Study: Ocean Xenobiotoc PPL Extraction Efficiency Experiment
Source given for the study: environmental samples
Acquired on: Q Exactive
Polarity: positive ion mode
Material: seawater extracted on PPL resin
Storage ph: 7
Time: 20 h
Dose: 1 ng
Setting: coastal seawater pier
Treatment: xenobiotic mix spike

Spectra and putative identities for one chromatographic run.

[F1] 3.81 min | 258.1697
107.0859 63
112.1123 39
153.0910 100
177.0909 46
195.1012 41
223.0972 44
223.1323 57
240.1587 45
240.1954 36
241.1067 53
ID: Ion formula C13H24NO4+; adduct and structure open.
Peak assignments: m/z 107.0859 C8H11+; m/z 153.0910 C9H13O2+; m/z 177.0909 C11H13O2+; m/z 195.1012 C11H15O3+

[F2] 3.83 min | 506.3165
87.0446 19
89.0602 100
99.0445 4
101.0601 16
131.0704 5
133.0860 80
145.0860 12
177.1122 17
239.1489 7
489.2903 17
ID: Likely formula C21H44O12 ([M+NH4]+, ion C21H48NO12+).
Peak assignments: m/z 87.0446 C4H7O2+; m/z 89.0602 C4H9O2+; m/z 99.0445 C5H7O2+; m/z 101.0601 C5H9O2+; m/z 131.0704 C6H11O3+; m/z 145.0860 C7H13O3+; m/z 177.1122 C8H17O4+; m/z 239.1489 C10H23O6+; m/z 489.2903 C21H45O12+
Structure candidates for C21H44O12 [M+NH4]+, most likely first: OCCOCCOCCOCCOCCOCC(O)COCCOCCOCCOCCO (in silico) 0.06; OCCOCCOCCOCCOCCOCCOCC(O)COCCOCCOCCO (in silico) 0.06; other 0.88

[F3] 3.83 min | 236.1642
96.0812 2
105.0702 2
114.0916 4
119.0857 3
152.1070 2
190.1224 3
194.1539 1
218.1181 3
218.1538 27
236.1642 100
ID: Ion formula C14H22NO2+; adduct and structure open.
Peak assignments: m/z 96.0812 C6H10N+; m/z 105.0702 C8H9+; m/z 114.0916 C6H12NO+; m/z 119.0857 C9H11+; m/z 152.1070 C9H14NO+; m/z 190.1224 C12H16NO+; m/z 194.1539 C12H20NO+; m/z 218.1538 C14H20NO+; m/z 236.1642 C14H22NO2+ precursor

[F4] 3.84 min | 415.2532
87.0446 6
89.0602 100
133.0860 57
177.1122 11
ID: C18H38O10, [M+H]+: Nonaethylene glycol or an isomer (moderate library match). OCCOCCOCCOCCOCCOCCOCCOCCOCCO.
Peak assignments: m/z 87.0446 C4H7O2+; m/z 89.0602 C4H9O2+; m/z 177.1122 C8H17O4+

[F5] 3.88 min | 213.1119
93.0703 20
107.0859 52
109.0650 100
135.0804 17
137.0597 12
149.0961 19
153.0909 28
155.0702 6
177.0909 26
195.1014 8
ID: Likely formula C11H16O4 ([M+H]+, ion C11H17O4+).
Peak assignments: m/z 93.0703 C7H9+; m/z 107.0859 C8H11+; m/z 109.0650 C7H9O+; m/z 135.0804 C9H11O+; m/z 137.0597 C8H9O2+; m/z 149.0961 C10H13O+; m/z 153.0909 C9H13O2+; m/z 155.0702 C8H11O3+; m/z 177.0909 C11H13O2+; m/z 195.1014 C11H15O3+

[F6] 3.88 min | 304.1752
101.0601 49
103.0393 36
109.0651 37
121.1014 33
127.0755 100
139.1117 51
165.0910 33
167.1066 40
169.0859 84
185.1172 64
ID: Ion formula C14H26NO6+; adduct and structure open.
Peak assignments: m/z 101.0601 C5H9O2+; m/z 103.0393 C4H7O3+; m/z 109.0651 C7H9O+; m/z 127.0755 C7H11O2+; m/z 139.1117 C9H15O+; m/z 165.0910 C10H13O2+; m/z 167.1066 C10H15O2+; m/z 169.0859 C9H13O3+; m/z 185.1172 C10H17O3+

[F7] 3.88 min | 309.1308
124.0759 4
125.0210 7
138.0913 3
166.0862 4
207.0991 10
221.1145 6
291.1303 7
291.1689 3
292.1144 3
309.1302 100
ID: Likely formula C14H22O6 ([M+Na]+, ion C14H22NaO6+). This ion alone may not settle the call.
Peak assignments: m/z 125.0210 C4H6NaO3+; m/z 207.0991 C10H16NaO3+; m/z 221.1145 C11H18NaO3+; m/z 309.1302 C14H22NaO6+ precursor

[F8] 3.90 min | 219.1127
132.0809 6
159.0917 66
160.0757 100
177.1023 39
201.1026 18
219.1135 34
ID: Level 3: related to the [M+H]+ ion of C5:0 Serotonin, CCCCC(=O)NCCc1c[nH]c2ccc(O)cc12, with -C3H6 (-42.0470 Da). Likely C12H14N2O2, observed as [M+H]+. The formula is firmer than the structure.
Peak assignments: m/z 132.0809 C9H10N+; m/z 159.0917 C10H11N2+; m/z 160.0757 C10H10NO+; m/z 177.1023 C10H13N2O+; m/z 201.1026 C12H13N2O+; m/z 219.1135 C12H15N2O2+ precursor

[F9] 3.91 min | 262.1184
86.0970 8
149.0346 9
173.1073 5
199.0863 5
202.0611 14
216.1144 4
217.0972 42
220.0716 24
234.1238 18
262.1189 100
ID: [M+H]+, C13H15N3O3, CC(C)C1(C)N=C(c2ncccc2C(=O)O)NC1=O, Imazapyr [level 2].
Peak assignments: m/z 86.0970 C5H12N+; m/z 149.0346 C7H5N2O2+; m/z 173.1073 C11H13N2+; m/z 199.0863 C12H11N2O+; m/z 202.0611 C10H8N3O2+; m/z 216.1144 C12H14N3O+; m/z 217.0972 C12H13N2O2+; m/z 220.0716 C10H10N3O3+; m/z 234.1238 C12H16N3O2+; m/z 262.1189 C13H16N3O3+ precursor

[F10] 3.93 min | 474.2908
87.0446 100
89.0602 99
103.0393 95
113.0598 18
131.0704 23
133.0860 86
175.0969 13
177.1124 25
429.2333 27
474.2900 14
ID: Likely formula C20H40O11 ([M+NH4]+, ion C20H44NO11+).
Peak assignments: m/z 87.0446 C4H7O2+; m/z 89.0602 C4H9O2+; m/z 103.0393 C4H7O3+; m/z 113.0598 C6H9O2+; m/z 131.0704 C6H11O3+; m/z 175.0969 C8H15O4+; m/z 177.1124 C8H17O4+; m/z 429.2333 C18H37O11+; m/z 474.2900 C20H44NO11+ precursor
Structure candidates for C20H40O11 [M+NH4]+, most likely first: CCOC(=O)COCCOCCOCCOCCOCCOCCOCCOCCO (in silico) 0.19; other 0.81

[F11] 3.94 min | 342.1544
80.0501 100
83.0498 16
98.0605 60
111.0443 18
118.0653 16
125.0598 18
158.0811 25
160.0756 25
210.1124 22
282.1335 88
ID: Ion formula C16H24NO7+; adduct and structure open.
Peak assignments: m/z 80.0501 C5H6N+; m/z 83.0498 C5H7O+; m/z 98.0605 C5H8NO+; m/z 111.0443 C6H7O2+; m/z 118.0653 C8H8N+; m/z 125.0598 C7H9O2+; m/z 158.0811 C7H12NO3+; m/z 160.0756 C10H10NO+; m/z 210.1124 C11H16NO3+; m/z 282.1335 C14H20NO5+

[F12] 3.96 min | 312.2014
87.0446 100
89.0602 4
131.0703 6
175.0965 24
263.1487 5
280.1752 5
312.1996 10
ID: Likely formula C13H26O7 ([M+NH4]+, ion C13H30NO7+). Class: Organooxygen compounds.
Peak assignments: m/z 87.0446 C4H7O2+; m/z 89.0602 C4H9O2+; m/z 131.0703 C6H11O3+; m/z 263.1487 C12H23O6+; m/z 280.1752 C12H26NO6+; m/z 312.1996 C13H30NO7+ precursor
Structure candidates for C13H26O7 [M+NH4]+, most likely first: COCCOCCOCCOCCOCCOC(C)=O 0.18; 2-methoxy-1,4,7,10,13,16-hexaoxacyclooctadecane, COC1COCCOCCOCCOCCOCCO1 0.07; COCCOCCOCCOCCOCCOCC=O 0.03; other 0.72

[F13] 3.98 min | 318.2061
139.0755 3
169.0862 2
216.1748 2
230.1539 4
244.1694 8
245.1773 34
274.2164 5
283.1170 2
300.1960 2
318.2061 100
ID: Ion formula C19H28NO3+; adduct and structure open.
Peak assignments: m/z 139.0755 C8H11O2+; m/z 169.0862 C9H13O3+; m/z 216.1748 C15H22N+; m/z 230.1539 C15H20NO+; m/z 244.1694 C16H22NO+; m/z 245.1773 C16H23NO+•; m/z 274.2164 C18H28NO+; m/z 300.1960 C19H26NO2+; m/z 318.2061 C19H28NO3+ precursor

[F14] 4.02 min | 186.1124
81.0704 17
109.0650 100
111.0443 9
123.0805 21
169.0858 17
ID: Ion formula C9H16NO3+; adduct and structure open.
Peak assignments: m/z 81.0704 C6H9+; m/z 109.0650 C7H9O+; m/z 111.0443 C6H7O2+; m/z 169.0858 C9H13O3+

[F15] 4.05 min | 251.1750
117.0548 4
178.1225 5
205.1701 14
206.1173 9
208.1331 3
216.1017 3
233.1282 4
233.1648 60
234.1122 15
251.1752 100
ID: Ion formula C14H23N2O2+; adduct and structure open.
Peak assignments: m/z 178.1225 C11H16NO+; m/z 205.1701 C13H21N2+; m/z 206.1173 C12H16NO2+; m/z 208.1331 C12H18NO2+; m/z 233.1648 C14H21N2O+; m/z 251.1752 C14H23N2O2+ precursor

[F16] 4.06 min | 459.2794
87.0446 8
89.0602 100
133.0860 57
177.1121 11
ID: Ion formula C20H43O11+; adduct and structure open.
Peak assignments: m/z 87.0446 C4H7O2+; m/z 89.0602 C4H9O2+; m/z 177.1121 C8H17O4+

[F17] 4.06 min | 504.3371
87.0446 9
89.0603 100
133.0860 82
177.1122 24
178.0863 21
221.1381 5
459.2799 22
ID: Ion formula C22H50NO11+; adduct and structure open.
Peak assignments: m/z 87.0446 C4H7O2+; m/z 89.0603 C4H9O2+; m/z 177.1122 C8H17O4+; m/z 178.0863 C10H12NO2+; m/z 221.1381 C10H21O5+; m/z 459.2799 C20H43O11+

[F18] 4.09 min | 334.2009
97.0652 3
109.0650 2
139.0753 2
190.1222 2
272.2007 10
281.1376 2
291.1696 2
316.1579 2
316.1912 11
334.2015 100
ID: Likely formula C19H27NO4 ([M+H]+, ion C19H28NO4+).
Peak assignments: m/z 97.0652 C6H9O+; m/z 109.0650 C7H9O+; m/z 139.0753 C8H11O2+; m/z 190.1222 C12H16NO+; m/z 272.2007 C18H26NO+; m/z 316.1912 C19H26NO3+; m/z 334.2015 C19H28NO4+ precursor

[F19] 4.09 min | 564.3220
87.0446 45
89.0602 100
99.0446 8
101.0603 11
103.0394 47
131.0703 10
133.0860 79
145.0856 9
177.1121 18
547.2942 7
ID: Likely formula C23H46O14 ([M+NH4]+, ion C23H50NO14+). Class: Glycerolipids.
Peak assignments: m/z 87.0446 C4H7O2+; m/z 89.0602 C4H9O2+; m/z 99.0446 C5H7O2+; m/z 101.0603 C5H9O2+; m/z 103.0394 C4H7O3+; m/z 131.0703 C6H11O3+; m/z 145.0856 C7H13O3+; m/z 177.1121 C8H17O4+

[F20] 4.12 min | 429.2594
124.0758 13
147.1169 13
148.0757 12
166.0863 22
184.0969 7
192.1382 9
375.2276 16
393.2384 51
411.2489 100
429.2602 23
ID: Likely formula C21H36N2O7 ([M+H]+, ion C21H37N2O7+).
Peak assignments: m/z 124.0758 C7H10NO+; m/z 147.1169 C11H15+; m/z 148.0757 C9H10NO+; m/z 166.0863 C9H12NO2+; m/z 184.0969 C9H14NO3+; m/z 192.1382 C12H18NO+; m/z 375.2276 C21H31N2O4+; m/z 393.2384 C21H33N2O5+; m/z 411.2489 C21H35N2O6+; m/z 429.2602 C21H37N2O7+ precursor

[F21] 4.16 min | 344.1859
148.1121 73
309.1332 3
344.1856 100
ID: Ion formula probably C20H26NO4+.
Peak assignments: m/z 148.1121 C10H14N+; m/z 344.1856 C20H26NO4+ precursor

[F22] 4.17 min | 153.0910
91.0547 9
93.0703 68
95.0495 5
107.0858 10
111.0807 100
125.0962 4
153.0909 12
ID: Ion formula C9H13O2+; adduct and structure open.
Peak assignments: m/z 91.0547 C7H7+; m/z 93.0703 C7H9+; m/z 95.0495 C6H7O+; m/z 107.0858 C8H11+; m/z 111.0807 C7H11O+; m/z 125.0962 C8H13O+; m/z 153.0909 C9H13O2+ precursor

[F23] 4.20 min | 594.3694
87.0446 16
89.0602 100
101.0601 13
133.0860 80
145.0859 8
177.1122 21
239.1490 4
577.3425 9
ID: Likely formula C25H52O14 ([M+NH4]+, ion C25H56NO14+).
Peak assignments: m/z 87.0446 C4H7O2+; m/z 89.0602 C4H9O2+; m/z 101.0601 C5H9O2+; m/z 145.0859 C7H13O3+; m/z 177.1122 C8H17O4+; m/z 239.1490 C10H23O6+; m/z 577.3425 C25H53O14+
Structure candidates for C25H52O14 [M+NH4]+, most likely first: OCCOCCOCCOCCOCCOCCOCC(O)COCCOCCOCCOCCOCCO (in silico) 0.07; OCCOCCOCCOCCOCCOCCOCCOCCOCCOCCOCCOCC(O)CO (in silico) 0.05; COC(O)COCCOCCOCCOCCOCCOCCOCCOCCOCCOCCOCCO 0.04; OCCOCCOCCOCCOCCOCCOCCOCC(O)COCCOCCOCCOCCO (in silico) 0.03; other 0.81

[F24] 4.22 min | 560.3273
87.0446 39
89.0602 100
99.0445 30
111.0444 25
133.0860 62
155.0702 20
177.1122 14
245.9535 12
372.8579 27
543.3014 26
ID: Likely formula C24H46O13 ([M+NH4]+, ion C24H50NO13+).
Peak assignments: m/z 87.0446 C4H7O2+; m/z 89.0602 C4H9O2+; m/z 99.0445 C5H7O2+; m/z 111.0444 C6H7O2+; m/z 155.0702 C8H11O3+; m/z 177.1122 C8H17O4+; m/z 543.3014 C24H47O13+

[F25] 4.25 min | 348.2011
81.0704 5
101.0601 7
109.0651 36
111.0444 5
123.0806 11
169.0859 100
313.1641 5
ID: Likely formula C16H26O7 ([M+NH4]+, ion C16H30NO7+).
Peak assignments: m/z 81.0704 C6H9+; m/z 101.0601 C5H9O2+; m/z 109.0651 C7H9O+; m/z 111.0444 C6H7O2+; m/z 169.0859 C9H13O3+

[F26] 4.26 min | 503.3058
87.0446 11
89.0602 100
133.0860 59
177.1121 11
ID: Level 2: undecaethylene glycol | C22H46O12 | [M+H]+ | OCCOCCOCCOCCOCCOCCOCCOCCOCCOCCOCCO.
Peak assignments: m/z 87.0446 C4H7O2+; m/z 89.0602 C4H9O2+; m/z 177.1121 C8H17O4+

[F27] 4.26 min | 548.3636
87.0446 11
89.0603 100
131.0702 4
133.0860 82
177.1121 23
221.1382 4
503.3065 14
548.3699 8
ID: Likely formula C24H50O12 ([M+NH4]+, ion C24H54NO12+).
Peak assignments: m/z 87.0446 C4H7O2+; m/z 89.0603 C4H9O2+; m/z 131.0702 C6H11O3+; m/z 177.1121 C8H17O4+; m/z 221.1382 C10H21O5+; m/z 503.3065 C22H47O12+; m/z 548.3699 C24H54NO12+ precursor
Structure candidates for C24H50O12 [M+NH4]+, most likely first: CCOCCOCCOCCOCCOCCOCCOCCOCCOCCOCCOCCO (in silico) 0.13; other 0.87

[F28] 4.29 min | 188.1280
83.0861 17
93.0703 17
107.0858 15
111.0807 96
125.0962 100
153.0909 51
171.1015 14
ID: Ion formula C9H18NO3+; adduct and structure open.
Peak assignments: m/z 83.0861 C6H11+; m/z 93.0703 C7H9+; m/z 107.0858 C8H11+; m/z 111.0807 C7H11O+; m/z 125.0962 C8H13O+; m/z 153.0909 C9H13O2+; m/z 171.1015 C9H15O3+

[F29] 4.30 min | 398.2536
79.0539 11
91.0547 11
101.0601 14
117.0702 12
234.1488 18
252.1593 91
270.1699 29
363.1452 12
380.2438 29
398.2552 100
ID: Ion formula probably C21H36NO6+.
Peak assignments: m/z 79.0539 C6H7+; m/z 91.0547 C7H7+; m/z 101.0601 C5H9O2+; m/z 117.0702 C9H9+; m/z 234.1488 C14H20NO2+; m/z 252.1593 C14H22NO3+; m/z 270.1699 C14H24NO4+; m/z 380.2438 C21H34NO5+; m/z 398.2552 C21H36NO6+ precursor

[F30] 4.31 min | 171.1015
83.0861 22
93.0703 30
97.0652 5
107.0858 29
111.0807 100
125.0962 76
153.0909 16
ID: Likely formula C9H14O3 ([M+H]+, ion C9H15O3+).
Peak assignments: m/z 83.0861 C6H11+; m/z 93.0703 C7H9+; m/z 97.0652 C6H9O+; m/z 107.0858 C8H11+; m/z 111.0807 C7H11O+; m/z 125.0962 C8H13O+; m/z 153.0909 C9H13O2+

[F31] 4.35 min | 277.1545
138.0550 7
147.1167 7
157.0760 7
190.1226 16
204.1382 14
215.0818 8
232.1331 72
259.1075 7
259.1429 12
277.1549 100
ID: Likely formula C15H20N2O3 ([M+H]+, ion C15H21N2O3+).
Peak assignments: m/z 138.0550 C7H8NO2+; m/z 147.1167 C11H15+; m/z 157.0760 C10H9N2+; m/z 190.1226 C12H16NO+; m/z 204.1382 C13H18NO+; m/z 215.0818 C12H11N2O2+; m/z 232.1331 C14H18NO2+; m/z 277.1549 C15H21N2O3+ precursor

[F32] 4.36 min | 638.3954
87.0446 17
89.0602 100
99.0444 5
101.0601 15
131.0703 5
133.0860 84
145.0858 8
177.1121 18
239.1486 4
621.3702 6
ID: Likely formula C27H56O15 ([M+NH4]+, ion C27H60NO15+).
Peak assignments: m/z 87.0446 C4H7O2+; m/z 89.0602 C4H9O2+; m/z 99.0444 C5H7O2+; m/z 101.0601 C5H9O2+; m/z 131.0703 C6H11O3+; m/z 145.0858 C7H13O3+; m/z 177.1121 C8H17O4+; m/z 239.1486 C10H23O6+; m/z 621.3702 C27H57O15+
Structure candidates for C27H56O15 [M+NH4]+, most likely first: OCCOCCOCCOCCOCCOCCOCCOCCOCCOCCOCCOCOCCOCCO 0.11; OCCOCCOCCOCCOCCOCCOCC(O)COCCOCCOCCOCCOCCOCCO (in silico) 0.10; other 0.79

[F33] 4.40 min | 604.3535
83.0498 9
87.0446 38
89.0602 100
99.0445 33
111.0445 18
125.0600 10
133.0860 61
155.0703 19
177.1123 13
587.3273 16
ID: Likely formula C26H50O14 ([M+NH4]+, ion C26H54NO14+).
Peak assignments: m/z 83.0498 C5H7O+; m/z 87.0446 C4H7O2+; m/z 89.0602 C4H9O2+; m/z 99.0445 C5H7O2+; m/z 111.0445 C6H7O2+; m/z 125.0600 C7H9O2+; m/z 155.0703 C8H11O3+; m/z 177.1123 C8H17O4+; m/z 587.3273 C26H51O14+

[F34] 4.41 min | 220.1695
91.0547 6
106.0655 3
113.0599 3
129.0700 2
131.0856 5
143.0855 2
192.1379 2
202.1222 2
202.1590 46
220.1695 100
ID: Likely formula C14H21NO ([M+H]+, ion C14H22NO+).
Peak assignments: m/z 91.0547 C7H7+; m/z 106.0655 C7H8N+; m/z 131.0856 C10H11+; m/z 143.0855 C11H11+; m/z 192.1379 C12H18NO+; m/z 202.1590 C14H20N+; m/z 220.1695 C14H22NO+ precursor

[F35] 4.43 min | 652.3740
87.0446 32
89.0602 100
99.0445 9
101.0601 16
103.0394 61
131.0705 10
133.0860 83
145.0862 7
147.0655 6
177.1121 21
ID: Likely formula C27H54O16 ([M+NH4]+, ion C27H58NO16+).
Peak assignments: m/z 87.0446 C4H7O2+; m/z 89.0602 C4H9O2+; m/z 99.0445 C5H7O2+; m/z 101.0601 C5H9O2+; m/z 103.0394 C4H7O3+; m/z 131.0705 C6H11O3+; m/z 145.0862 C7H13O3+; m/z 147.0655 C6H11O4+; m/z 177.1121 C8H17O4+

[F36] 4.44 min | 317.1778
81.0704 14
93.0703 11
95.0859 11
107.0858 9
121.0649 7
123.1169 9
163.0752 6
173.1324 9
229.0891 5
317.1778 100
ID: Ion formula probably C16H29O4S+. This ion alone may not settle the call.
Peak assignments: m/z 81.0704 C6H9+; m/z 93.0703 C7H9+; m/z 95.0859 C7H11+; m/z 107.0858 C8H11+; m/z 121.0649 C8H9O+; m/z 123.1169 C9H15+; m/z 163.0752 C10H11O2+; m/z 173.1324 C13H17+; m/z 229.0891 C11H17O3S+; m/z 317.1778 C16H29O4S+ precursor

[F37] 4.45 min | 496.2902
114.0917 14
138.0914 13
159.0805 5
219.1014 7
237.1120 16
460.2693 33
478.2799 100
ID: Ion formula C26H42NO8+; adduct and structure open.
Peak assignments: m/z 114.0917 C6H12NO+; m/z 138.0914 C8H12NO+; m/z 159.0805 C11H11O+; m/z 219.1014 C13H15O3+; m/z 237.1120 C13H17O4+; m/z 460.2693 C26H38NO6+; m/z 478.2799 C26H40NO7+

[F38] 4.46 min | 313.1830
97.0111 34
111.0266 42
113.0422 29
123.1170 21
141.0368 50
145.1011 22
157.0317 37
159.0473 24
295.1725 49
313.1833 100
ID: Ion formula probably C17H29O3S+.
Peak assignments: m/z 97.0111 C5H5S+; m/z 111.0266 C6H7S+; m/z 113.0422 C6H9S+; m/z 123.1170 C9H15+; m/z 141.0368 C7H9OS+; m/z 145.1011 C11H13+; m/z 157.0317 C7H9O2S+; m/z 159.0473 C7H11O2S+; m/z 295.1725 C17H27O2S+; m/z 313.1833 C17H29O3S+ precursor
